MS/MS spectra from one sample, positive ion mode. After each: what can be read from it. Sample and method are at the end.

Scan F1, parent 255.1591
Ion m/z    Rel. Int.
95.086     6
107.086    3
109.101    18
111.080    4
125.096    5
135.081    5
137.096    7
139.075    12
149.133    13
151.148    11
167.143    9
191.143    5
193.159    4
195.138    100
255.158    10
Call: Ion formula C14H23O4+; adduct and structure open. Eluted at 8.4 min.
Peak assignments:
  95.086: C7H11+
  109.101: C8H13+
  125.096: C8H13O+
  135.081: C9H11O+
  137.096: C9H13O+
  139.075: C8H11O2+
  149.133: C11H17+
  151.148: C11H19+
  167.143: C11H19O+ (C3H4O3 lost)
  191.143: C13H19O+ (CH2O2 + H2O lost)
  195.138: C12H19O2+ (C2H4O2 lost)
  255.158: C14H23O4+ precursor

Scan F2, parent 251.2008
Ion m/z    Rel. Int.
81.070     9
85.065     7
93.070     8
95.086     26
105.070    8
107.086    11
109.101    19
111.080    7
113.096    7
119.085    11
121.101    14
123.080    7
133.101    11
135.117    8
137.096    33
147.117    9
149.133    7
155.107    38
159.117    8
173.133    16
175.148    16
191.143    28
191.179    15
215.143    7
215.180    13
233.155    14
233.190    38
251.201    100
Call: Ion formula C16H27O2+; adduct and structure open. Eluted at 8.7 min.
Peak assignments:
  81.070: C6H9+
  85.065: C5H9O+
  93.070: C7H9+
  95.086: C7H11+
  105.070: C8H9+
  107.086: C8H11+
  109.101: C8H13+
  111.080: C7H11O+
  113.096: C7H13O+
  119.085: C9H11+
  121.101: C9H13+
  123.080: C8H11O+
  133.101: C10H13+
  135.117: C10H15+
  137.096: C9H13O+
  147.117: C11H15+
  149.133: C11H17+
  155.107: C9H15O2+ (C7H12 lost)
  173.133: C13H17+ (C3H10O2 lost)
  175.148: C13H19+ (C3H8O2 lost)
  191.143: C13H19O+ (C3H8O lost)
  191.179: C14H23+ (C2H4O2 lost)
  215.180: C16H23+ (2 H2O lost)
  233.190: C16H25O+ (H2O lost)
  251.201: C16H27O2+ precursor

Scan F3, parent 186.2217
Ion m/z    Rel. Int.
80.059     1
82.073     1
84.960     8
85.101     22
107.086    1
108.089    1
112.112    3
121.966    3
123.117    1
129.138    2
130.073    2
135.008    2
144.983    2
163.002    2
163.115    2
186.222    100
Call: Ion formula C12H28N+; adduct and structure open. Eluted at 9.1 min.
Peak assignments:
  85.101: C6H13+
  186.222: C12H28N+ precursor

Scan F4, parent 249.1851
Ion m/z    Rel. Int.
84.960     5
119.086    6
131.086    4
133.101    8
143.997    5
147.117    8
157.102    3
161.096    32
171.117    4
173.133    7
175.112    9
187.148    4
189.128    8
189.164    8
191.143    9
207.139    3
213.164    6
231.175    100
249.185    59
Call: Ion formula C16H25O2+; adduct and structure open. Eluted at 9.1 min.
Peak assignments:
  119.086: C9H11+
  133.101: C10H13+
  147.117: C11H15+
  161.096: C11H13O+ (C5H12O lost)
  173.133: C13H17+ (C3H8O2 lost)
  175.112: C12H15O+ (C4H10O lost)
  187.148: C14H19+ (C2H6O2 lost)
  189.128: C13H17O+ (C3H8O lost)
  189.164: C14H21+ (C2H4O2 lost)
  191.143: C13H19O+ (C3H6O lost)
  213.164: C16H21+ (2 H2O lost)
  231.175: C16H23O+ (H2O lost)
  249.185: C16H25O2+ precursor

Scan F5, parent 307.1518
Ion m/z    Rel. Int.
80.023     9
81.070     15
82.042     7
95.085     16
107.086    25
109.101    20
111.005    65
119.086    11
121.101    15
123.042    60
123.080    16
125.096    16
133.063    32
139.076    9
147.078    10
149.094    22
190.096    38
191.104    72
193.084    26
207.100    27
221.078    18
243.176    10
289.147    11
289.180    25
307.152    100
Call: C15H24NaO5+; most likely C15H24O5 as [M+Na]+. No structure assigned. Eluted at 9.1 min.
Peak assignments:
  81.070: C6H9+
  95.085: C7H11+
  107.086: C8H11+
  109.101: C8H13+
  111.005: C3H4NaO3+
  119.086: C9H11+
  121.101: C9H13+
  123.042: C5H8NaO2+
  123.080: C8H11O+
  125.096: C8H13O+
  133.063: C7H10NaO+
  139.076: C8H11O2+
  147.078: C8H12NaO+
  149.094: C8H14NaO+
  191.104: C10H16NaO2+
  193.084: C9H14NaO3+
  207.100: C10H16NaO3+
  221.078: C10H14NaO4+ (C5H10O lost)
  307.152: C15H24NaO5+ precursor

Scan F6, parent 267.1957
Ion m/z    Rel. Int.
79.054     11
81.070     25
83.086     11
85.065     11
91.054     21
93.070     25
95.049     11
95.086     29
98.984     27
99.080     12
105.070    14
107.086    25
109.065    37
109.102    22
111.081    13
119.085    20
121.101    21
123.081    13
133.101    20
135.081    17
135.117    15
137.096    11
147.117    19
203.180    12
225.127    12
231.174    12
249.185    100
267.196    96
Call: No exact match. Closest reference: FA 18:2;O3 ([M+H-2H2O]+ 293.2111), shifted by -26.0157 (-C2H2). Ion formula C16H27O3+. Treat the relationship as a lead only. Eluted at 9.2 min.
Peak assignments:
  79.054: C6H7+
  81.070: C6H9+
  83.086: C6H11+
  91.054: C7H7+
  93.070: C7H9+
  95.049: C6H7O+
  95.086: C7H11+
  99.080: C6H11O+
  105.070: C8H9+
  107.086: C8H11+
  109.065: C7H9O+
  109.102: C8H13+
  111.081: C7H11O+
  119.085: C9H11+
  121.101: C9H13+
  123.081: C8H11O+
  133.101: C10H13+
  135.081: C9H11O+
  135.117: C10H15+
  137.096: C9H13O+
  147.117: C11H15+
  203.180: C15H23+ (CH2O2 + H2O lost)
  231.174: C16H23O+ (2 H2O lost)
  249.185: C16H25O2+ (H2O lost)
  267.196: C16H27O3+ precursor

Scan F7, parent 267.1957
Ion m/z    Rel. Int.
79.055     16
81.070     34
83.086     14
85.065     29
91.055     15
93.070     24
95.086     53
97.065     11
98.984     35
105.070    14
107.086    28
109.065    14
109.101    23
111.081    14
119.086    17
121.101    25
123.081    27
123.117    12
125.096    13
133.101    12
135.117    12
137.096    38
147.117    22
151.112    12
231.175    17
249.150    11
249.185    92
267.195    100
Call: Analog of 6-Oxocativic acid (CC1=CC(=O)C2C(C)(C)CCCC2(C)C1CCC(C)CC(=O)O); mass difference -54.0470, -C4H6. Likely C16H26O3, observed as [M+H]+. The scaffold is a hypothesis. Eluted at 9.3 min.
Peak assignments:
  79.055: C6H7+
  81.070: C6H9+
  83.086: C6H11+
  85.065: C5H9O+
  91.055: C7H7+
  93.070: C7H9+
  95.086: C7H11+
  97.065: C6H9O+
  105.070: C8H9+
  107.086: C8H11+
  109.065: C7H9O+
  109.101: C8H13+
  111.081: C7H11O+
  119.086: C9H11+
  121.101: C9H13+
  123.081: C8H11O+
  123.117: C9H15+
  125.096: C8H13O+
  133.101: C10H13+
  135.117: C10H15+
  137.096: C9H13O+
  147.117: C11H15+
  151.112: C10H15O+
  231.175: C16H23O+ (2 H2O lost)
  249.185: C16H25O2+ (H2O lost)
  267.195: C16H27O3+ precursor

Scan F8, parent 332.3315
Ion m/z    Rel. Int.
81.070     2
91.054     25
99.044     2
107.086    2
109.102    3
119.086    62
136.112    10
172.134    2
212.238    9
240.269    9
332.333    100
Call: Ion formula C23H42N+; adduct and structure open. Eluted at 9.4 min.
Peak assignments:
  91.054: C7H7+
  109.102: C8H13+
  119.086: C9H11+
  136.112: C9H14N+
  212.238: C14H30N+
  240.269: C16H34N+ (C7H8 lost)
  332.333: C23H42N+ precursor

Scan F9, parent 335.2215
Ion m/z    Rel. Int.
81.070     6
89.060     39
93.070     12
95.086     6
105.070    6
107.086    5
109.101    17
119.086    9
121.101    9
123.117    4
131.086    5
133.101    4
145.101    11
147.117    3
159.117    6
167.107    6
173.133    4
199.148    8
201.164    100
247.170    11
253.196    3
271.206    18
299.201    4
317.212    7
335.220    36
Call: Ion formula C20H31O4+; adduct and structure open. Eluted at 9.5 min.
Peak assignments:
  81.070: C6H9+
  93.070: C7H9+
  95.086: C7H11+
  105.070: C8H9+
  107.086: C8H11+
  109.101: C8H13+
  119.086: C9H11+
  121.101: C9H13+
  123.117: C9H15+
  131.086: C10H11+
  145.101: C11H13+
  159.117: C12H15+
  167.107: C10H15O2+
  173.133: C13H17+
  199.148: C15H19+
  201.164: C15H21+
  247.170: C16H23O2+ (C4H8O2 lost)
  271.206: C19H27O+ (CH2O2 + H2O lost)
  299.201: C20H27O2+ (2 H2O lost)
  317.212: C20H29O3+ (H2O lost)
  335.220: C20H31O4+ precursor

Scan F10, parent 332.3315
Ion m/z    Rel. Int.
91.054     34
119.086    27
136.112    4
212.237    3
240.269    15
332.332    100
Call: Ion formula C23H42N+; adduct and structure open. Eluted at 9.5 min.
Peak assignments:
  91.054: C7H7+
  119.086: C9H11+
  136.112: C9H14N+
  212.237: C14H30N+
  240.269: C16H34N+ (C7H8 lost)
  332.332: C23H42N+ precursor

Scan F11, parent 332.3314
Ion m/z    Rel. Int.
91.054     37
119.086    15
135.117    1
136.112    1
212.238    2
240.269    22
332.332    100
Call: Ion formula C23H42N+; adduct and structure open. Eluted at 9.6 min.
Peak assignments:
  91.054: C7H7+
  119.086: C9H11+
  212.238: C14H30N+
  240.269: C16H34N+ (C7H8 lost)
  332.332: C23H42N+ precursor

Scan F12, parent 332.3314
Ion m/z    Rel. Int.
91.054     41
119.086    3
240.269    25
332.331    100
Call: [M]+ of C23H42N: Benzyl-dimethyl-tetradecylammonium, CCCCCCCCCCCCCC[N+](C)(C)Cc1ccccc1, or an isomer much like it. Eluted at 9.8 min.
Candidates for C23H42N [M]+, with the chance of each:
  0.99 Benzyl-dimethyl-tetradecylammonium, CCCCCCCCCCCCCC[N+](C)(C)Cc1ccccc1
  0.01 something else
Peak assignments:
  91.054: C7H7+
  119.086: C9H11+
  240.269: C16H34N+ (C7H8 lost)
  332.331: C23H42N+ precursor

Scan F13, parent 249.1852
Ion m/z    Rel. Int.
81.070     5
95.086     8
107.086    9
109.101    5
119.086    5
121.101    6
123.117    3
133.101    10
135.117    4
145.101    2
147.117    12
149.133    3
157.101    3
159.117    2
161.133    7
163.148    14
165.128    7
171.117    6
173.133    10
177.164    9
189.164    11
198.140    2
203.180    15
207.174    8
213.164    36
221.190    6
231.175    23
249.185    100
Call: C16H25O2+; most likely C16H24O2 as [M+H]+. No structure assigned. Eluted at 9.9 min.
Peak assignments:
  81.070: C6H9+
  95.086: C7H11+
  107.086: C8H11+
  109.101: C8H13+
  119.086: C9H11+
  121.101: C9H13+
  123.117: C9H15+
  133.101: C10H13+
  135.117: C10H15+
  145.101: C11H13+
  147.117: C11H15+
  149.133: C11H17+
  159.117: C12H15+ (C4H10O2 lost)
  161.133: C12H17+ (C4H8O2 lost)
  163.148: C12H19+ (C4H6O2 lost)
  165.128: C11H17O+ (C5H8O lost)
  171.117: C13H15+ (C3H10O2 lost)
  173.133: C13H17+ (C3H8O2 lost)
  177.164: C13H21+ (C3H4O2 lost)
  189.164: C14H21+ (C2H4O2 lost)
  203.180: C15H23+ (CH2O2 lost)
  207.174: C14H23O+ (C2H2O lost)
  213.164: C16H21+ (2 H2O lost)
  221.190: C15H25O+ (CO lost)
  231.175: C16H23O+ (H2O lost)
  249.185: C16H25O2+ precursor

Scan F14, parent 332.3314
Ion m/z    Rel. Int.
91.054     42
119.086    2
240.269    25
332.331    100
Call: [M]+ of C23H42N: Benzyl-dimethyl-tetradecylammonium, CCCCCCCCCCCCCC[N+](C)(C)Cc1ccccc1, or an isomer much like it. Eluted at 9.9 min.
Candidates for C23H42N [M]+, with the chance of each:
  0.99 Benzyl-dimethyl-tetradecylammonium, CCCCCCCCCCCCCC[N+](C)(C)Cc1ccccc1
  0.01 something else
Peak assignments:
  91.054: C7H7+
  240.269: C16H34N+ (C7H8 lost)
  332.331: C23H42N+ precursor

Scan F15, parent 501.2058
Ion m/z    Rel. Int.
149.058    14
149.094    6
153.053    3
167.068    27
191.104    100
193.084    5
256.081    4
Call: No confident match or formula. Eluted at 10.0 min.

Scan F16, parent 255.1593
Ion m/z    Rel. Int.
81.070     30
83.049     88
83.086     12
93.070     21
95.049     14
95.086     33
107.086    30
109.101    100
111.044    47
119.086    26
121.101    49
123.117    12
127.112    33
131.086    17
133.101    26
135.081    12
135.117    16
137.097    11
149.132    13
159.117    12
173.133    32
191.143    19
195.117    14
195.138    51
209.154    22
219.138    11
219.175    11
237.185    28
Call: Ion formula C14H23O4+; adduct and structure open. Eluted at 10.0 min.
Peak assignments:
  81.070: C6H9+
  83.049: C5H7O+
  83.086: C6H11+
  93.070: C7H9+
  95.049: C6H7O+
  95.086: C7H11+
  107.086: C8H11+
  109.101: C8H13+
  111.044: C6H7O2+
  119.086: C9H11+
  121.101: C9H13+
  123.117: C9H15+
  127.112: C8H15O+
  131.086: C10H11+
  133.101: C10H13+
  135.081: C9H11O+
  135.117: C10H15+
  137.097: C9H13O+
  149.132: C11H17+
  159.117: C12H15+ (C2H8O4 lost)
  173.133: C13H17+ (CH6O4 lost)
  191.143: C13H19O+ (CH2O2 + H2O lost)
  195.138: C12H19O2+ (C2H4O2 lost)
  209.154: C13H21O2+ (CH2O2 lost)
  219.138: C14H19O2+ (2 H2O lost)

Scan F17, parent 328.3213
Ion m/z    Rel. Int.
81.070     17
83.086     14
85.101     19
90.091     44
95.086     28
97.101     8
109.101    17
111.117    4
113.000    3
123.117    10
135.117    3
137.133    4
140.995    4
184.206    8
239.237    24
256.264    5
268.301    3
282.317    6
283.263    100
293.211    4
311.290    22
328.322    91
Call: C20H42NO2+; most likely C20H41NO2 as [M+H]+. No structure assigned. Eluted at 10.2 min.
Candidates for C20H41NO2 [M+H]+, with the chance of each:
  0.08 1-(dimethylamino)ethyl hexadecanoate, CCCCCCCCCCCCCCCC(=O)OC(C)N(C)C
  0.07 (2-amino-2-methylpropyl) hexadecanoate, CCCCCCCCCCCCCCCC(=O)OCC(C)(C)N
  0.85 something else
Peak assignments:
  81.070: C6H9+
  83.086: C6H11+
  85.101: C6H13+
  90.091: C4H12NO+
  95.086: C7H11+
  97.101: C7H13+
  109.101: C8H13+
  111.117: C8H15+
  123.117: C9H15+
  137.133: C10H17+
  184.206: C12H26N+
  239.237: C16H31O+ (C4H11NO lost)
  256.264: C16H34NO+ (C4H8O lost)
  282.317: C19H40N+ (CH2O2 lost)
  283.263: C18H35O2+ (C2H7N lost)
  328.322: C20H42NO2+ precursor

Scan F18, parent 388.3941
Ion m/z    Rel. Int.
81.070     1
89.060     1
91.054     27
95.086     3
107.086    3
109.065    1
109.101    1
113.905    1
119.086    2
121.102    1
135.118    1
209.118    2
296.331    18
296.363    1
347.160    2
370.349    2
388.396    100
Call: [M]+ of C27H50N: N-Benzyldimethylstearyl ammonium, CCCCCCCCCCCCCCCCCC[N+](C)(C)Cc1ccccc1, or an isomer much like it. Eluted at 10.2 min.
Candidates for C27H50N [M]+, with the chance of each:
  0.92 N-Benzyldimethylstearyl ammonium, CCCCCCCCCCCCCCCCCC[N+](C)(C)Cc1ccccc1
  0.08 something else
Peak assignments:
  81.070: C6H9+
  91.054: C7H7+
  95.086: C7H11+
  107.086: C8H11+
  109.101: C8H13+
  119.086: C9H11+
  135.118: C10H15+
  296.331: C20H42N+ (C7H8 lost)
  388.396: C27H50N+ precursor

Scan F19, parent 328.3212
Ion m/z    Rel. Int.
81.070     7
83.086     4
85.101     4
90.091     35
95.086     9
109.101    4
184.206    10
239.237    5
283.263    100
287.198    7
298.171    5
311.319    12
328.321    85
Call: C20H42NO2+; most likely C20H41NO2 as [M+H]+. No structure assigned. Eluted at 10.3 min.
Candidates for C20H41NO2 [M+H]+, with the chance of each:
  0.08 1-(dimethylamino)ethyl hexadecanoate, CCCCCCCCCCCCCCCC(=O)OC(C)N(C)C
  0.07 (2-amino-2-methylpropyl) hexadecanoate, CCCCCCCCCCCCCCCC(=O)OCC(C)(C)N
  0.85 something else
Peak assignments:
  81.070: C6H9+
  90.091: C4H12NO+
  95.086: C7H11+
  109.101: C8H13+
  184.206: C12H26N+
  239.237: C16H31O+ (C4H11NO lost)
  283.263: C18H35O2+ (C2H7N lost)
  328.321: C20H42NO2+ precursor

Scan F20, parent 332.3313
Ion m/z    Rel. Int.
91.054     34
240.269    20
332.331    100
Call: [M]+ of C23H42N: Benzyl-dimethyl-tetradecylammonium, CCCCCCCCCCCCCC[N+](C)(C)Cc1ccccc1, or an isomer much like it. Eluted at 10.3 min.
Candidates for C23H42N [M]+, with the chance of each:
  0.99 Benzyl-dimethyl-tetradecylammonium, CCCCCCCCCCCCCC[N+](C)(C)Cc1ccccc1
  0.01 something else
Peak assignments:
  91.054: C7H7+
  240.269: C16H34N+ (C7H8 lost)
  332.331: C23H42N+ precursor

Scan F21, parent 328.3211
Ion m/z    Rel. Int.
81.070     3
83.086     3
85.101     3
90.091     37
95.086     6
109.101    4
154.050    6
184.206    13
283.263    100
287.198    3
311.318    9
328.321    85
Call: C20H42NO2+; most likely C20H41NO2 as [M+H]+. No structure assigned. Eluted at 10.4 min.
Candidates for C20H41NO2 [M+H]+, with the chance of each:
  0.08 1-(dimethylamino)ethyl hexadecanoate, CCCCCCCCCCCCCCCC(=O)OC(C)N(C)C
  0.07 (2-amino-2-methylpropyl) hexadecanoate, CCCCCCCCCCCCCCCC(=O)OCC(C)(C)N
  0.85 something else
Peak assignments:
  90.091: C4H12NO+
  95.086: C7H11+
  109.101: C8H13+
  184.206: C12H26N+
  283.263: C18H35O2+ (C2H7N lost)
  328.321: C20H42NO2+ precursor

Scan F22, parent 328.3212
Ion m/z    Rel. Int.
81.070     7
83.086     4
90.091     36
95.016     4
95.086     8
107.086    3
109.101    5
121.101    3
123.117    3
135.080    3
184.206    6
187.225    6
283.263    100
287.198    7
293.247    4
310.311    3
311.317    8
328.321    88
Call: C20H42NO2+; most likely C20H41NO2 as [M+H]+. No structure assigned. Eluted at 10.5 min.
Candidates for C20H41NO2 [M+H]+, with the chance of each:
  0.08 1-(dimethylamino)ethyl hexadecanoate, CCCCCCCCCCCCCCCC(=O)OC(C)N(C)C
  0.07 (2-amino-2-methylpropyl) hexadecanoate, CCCCCCCCCCCCCCCC(=O)OCC(C)(C)N
  0.85 something else
Peak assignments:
  81.070: C6H9+
  83.086: C6H11+
  90.091: C4H12NO+
  95.086: C7H11+
  109.101: C8H13+
  184.206: C12H26N+
  283.263: C18H35O2+ (C2H7N lost)
  328.321: C20H42NO2+ precursor

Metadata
Source given for the study: environmental samples
Acquired on: Q Exactive
Study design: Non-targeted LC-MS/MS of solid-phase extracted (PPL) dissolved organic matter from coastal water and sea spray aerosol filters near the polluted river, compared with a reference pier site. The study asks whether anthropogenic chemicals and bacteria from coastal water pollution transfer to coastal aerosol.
Material: aerosol filter extract
Project: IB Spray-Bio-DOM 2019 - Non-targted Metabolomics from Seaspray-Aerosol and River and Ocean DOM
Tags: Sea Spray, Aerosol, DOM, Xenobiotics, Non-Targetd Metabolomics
